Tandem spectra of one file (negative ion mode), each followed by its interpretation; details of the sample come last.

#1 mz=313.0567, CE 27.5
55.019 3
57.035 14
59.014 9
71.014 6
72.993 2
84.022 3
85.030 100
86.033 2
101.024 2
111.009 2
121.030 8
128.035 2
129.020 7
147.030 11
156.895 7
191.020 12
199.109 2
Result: C13H13O9-; most likely C13H14O9 as [M-H]-. No structure assigned. Likely class: Organooxygen compounds.
Annotated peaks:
57.035: C3H5O-
59.014: C2H3O2-
71.014: C3H3O2-
85.030: C4H5O2-
121.030: C7H5O2-
129.020: C5H5O4-
147.030: C5H7O5-
191.020: C6H7O7-
Candidates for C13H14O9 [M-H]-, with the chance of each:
2-benzoyloxy-3,4,5-trihydroxyhexanedioic acid, O=C(OC(C(=O)O)C(O)C(O)C(O)C(=O)O)c1ccccc1, p=0.46
something else, p=0.54

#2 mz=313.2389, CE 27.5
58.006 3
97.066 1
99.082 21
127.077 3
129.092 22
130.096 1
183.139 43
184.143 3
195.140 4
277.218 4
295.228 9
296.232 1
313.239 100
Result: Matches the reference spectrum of FA 18:1;O2: C18H34O4, ion [M-H]-. The places of the oxygens and of any double bond are not determined.
Annotated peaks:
99.082: C6H11O-
127.077: C7H11O2-
129.092: C7H13O2-
183.139: C11H19O2-
195.140: C12H19O2-
277.218: C18H29O2-
295.228: C18H31O3-
313.239: C18H33O4- (precursor)

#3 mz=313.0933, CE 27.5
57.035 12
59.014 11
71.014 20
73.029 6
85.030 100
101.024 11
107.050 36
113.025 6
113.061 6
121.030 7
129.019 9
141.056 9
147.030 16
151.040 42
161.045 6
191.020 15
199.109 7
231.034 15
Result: C14H17O8-; most likely C14H18O8 as [M-H]-. No structure assigned. Likely class: Organooxygen compounds.
Annotated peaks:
57.035: C3H5O-
59.014: C2H3O2-
71.014: C3H3O2-
73.029: C3H5O2-
85.030: C4H5O2-
101.024: C4H5O3-
107.050: C7H7O-
113.025: C5H5O3-
113.061: C6H9O2-
121.030: C7H5O2-
129.019: C5H5O4-
141.056: C7H9O3-
147.030: C5H7O5-
151.040: C8H7O3-
161.045: C6H9O5-
191.020: C6H7O7-

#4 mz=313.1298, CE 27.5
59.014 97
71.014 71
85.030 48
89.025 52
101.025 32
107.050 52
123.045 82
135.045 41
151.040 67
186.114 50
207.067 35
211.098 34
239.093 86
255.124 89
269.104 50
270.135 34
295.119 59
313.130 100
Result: Ion formula C15H21O7-; adduct and structure open.
Annotated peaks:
59.014: C2H3O2-
71.014: C3H3O2-
85.030: C4H5O2-
89.025: C3H5O3-
101.025: C4H5O3-
107.050: C7H7O-
123.045: C7H7O2-
135.045: C8H7O2-
151.040: C8H7O3-
207.067: C11H11O4-
211.098: C11H15O4-
239.093: C12H15O5-
255.124: C13H19O5-
269.104: C13H17O6-
295.119: C15H19O6-
313.130: C15H21O7- (precursor)

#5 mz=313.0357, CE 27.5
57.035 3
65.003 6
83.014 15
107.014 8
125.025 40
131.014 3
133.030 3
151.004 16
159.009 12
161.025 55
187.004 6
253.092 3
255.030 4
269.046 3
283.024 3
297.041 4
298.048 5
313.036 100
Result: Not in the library, but it fragments like 2-(2,6-Dihydroxyphenyl)-3,5,7-trihydroxychromen-4-one (O=c1c(O)c(-c2c(O)cccc2O)oc2cc(O)cc(O)c12) offset by +12.0000 = +C. 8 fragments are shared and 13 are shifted. Likely C16H10O7, observed as [M-H]-. The formula is firmer than the structure.
Annotated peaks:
65.003: C4HO-
83.014: C4H3O2-
133.030: C8H5O2-
161.025: C9H5O3-
269.046: C15H9O5-
313.036: C16H9O7- (precursor)

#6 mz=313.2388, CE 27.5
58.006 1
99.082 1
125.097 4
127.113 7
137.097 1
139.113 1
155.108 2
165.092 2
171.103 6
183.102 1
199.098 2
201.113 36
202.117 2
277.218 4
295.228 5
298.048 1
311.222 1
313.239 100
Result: C18H34O4, seen as [M-H]-: FA 18:1;O2. Only the carbons, unsaturation and extra oxygens of the chain are known.
Annotated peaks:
125.097: C8H13O-
127.113: C8H15O-
139.113: C9H15O-
155.108: C9H15O2-
165.092: C10H13O2-
171.103: C9H15O3-
199.098: C10H15O4-
201.113: C10H17O4-
277.218: C18H29O2-
295.228: C18H31O3-
313.239: C18H33O4- (precursor)

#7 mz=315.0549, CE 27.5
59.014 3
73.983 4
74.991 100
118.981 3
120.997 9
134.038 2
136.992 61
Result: Ion formula probably C13H15O7S-.
Annotated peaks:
74.991: C2H3OS-
120.997: C3H5O3S-
136.992: C3H5O4S-

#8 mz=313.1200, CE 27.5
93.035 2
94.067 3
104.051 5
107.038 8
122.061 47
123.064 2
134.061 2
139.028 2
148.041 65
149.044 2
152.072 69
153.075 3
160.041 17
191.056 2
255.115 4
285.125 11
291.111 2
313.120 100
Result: Ion formula C17H17N2O4-; adduct and structure open.
Annotated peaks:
94.067: C6H8N-
104.051: C7H6N-
107.038: C6H5NO-•
122.061: C7H8NO-
148.041: C8H6NO2-
152.072: C8H10NO2-
160.041: C9H6NO2-
255.115: C15H15N2O2-
285.125: C16H17N2O3-
313.120: C17H17N2O4- (precursor)

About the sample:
Study organism: Juncus setchuensis
Mass spectrometer: Q Exactive
Project: Reference metabolome of Juncus setchuensis, several tissues, redundant spectra removed
